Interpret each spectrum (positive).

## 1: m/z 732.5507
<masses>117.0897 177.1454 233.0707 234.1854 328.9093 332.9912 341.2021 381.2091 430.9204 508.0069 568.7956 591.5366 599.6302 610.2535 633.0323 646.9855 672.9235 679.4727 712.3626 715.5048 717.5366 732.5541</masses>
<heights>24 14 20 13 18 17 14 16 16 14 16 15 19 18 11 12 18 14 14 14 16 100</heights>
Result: PE 35:1, C40H78NO8P, [M+H]+; phosphatidylethanolamine by its class-specific fragments. RT 333 s.
Peaks:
117.0897 C6H13O2+
234.1854 C15H24NO+
591.5366 C38H71O4+
732.5541 C40H79NO8P+ (precursor)

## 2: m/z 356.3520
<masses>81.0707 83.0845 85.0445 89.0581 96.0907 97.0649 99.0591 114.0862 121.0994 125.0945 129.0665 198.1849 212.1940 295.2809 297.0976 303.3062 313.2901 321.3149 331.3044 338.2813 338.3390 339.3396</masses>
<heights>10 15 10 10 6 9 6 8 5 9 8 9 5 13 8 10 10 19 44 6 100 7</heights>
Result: Composition C22H46NO2+; not identified further. Estimated probability 0.98. RT 424 s.
Peaks:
81.0707 C6H9+
83.0845 C6H11+
97.0649 C6H9O+
198.1849 C12H24NO+
321.3149 C22H41O+
338.3390 C22H44NO+
Chance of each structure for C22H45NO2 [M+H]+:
N-butyl-12-hydroxyoctadecanamide, CCCCCCC(O)CCCCCCCCCCC(=O)NCCCC (0.10)
6-(hexadecylamino)hexanoic acid, CCCCCCCCCCCCCCCCNCCCCCC(=O)O (0.06)
none of these (0.84)

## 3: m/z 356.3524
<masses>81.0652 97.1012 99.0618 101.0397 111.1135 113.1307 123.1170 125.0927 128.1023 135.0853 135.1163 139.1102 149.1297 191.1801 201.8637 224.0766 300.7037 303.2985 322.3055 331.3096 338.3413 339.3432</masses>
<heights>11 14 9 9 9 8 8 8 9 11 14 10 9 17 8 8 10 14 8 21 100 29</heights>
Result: Ion C22H46NO2+, likely [M+H]+ of C22H45NO2; structure open. Estimated probability 0.90. RT 426 s.
Peaks:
97.1012 C7H13+
123.1170 C9H15+
135.1163 C10H15+
191.1801 C14H23+
338.3413 C22H44NO+

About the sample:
Mass spectrometer: maXis
Study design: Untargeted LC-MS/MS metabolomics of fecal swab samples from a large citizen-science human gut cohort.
Run type: blank
Dataset: AmericanGut3K dataset
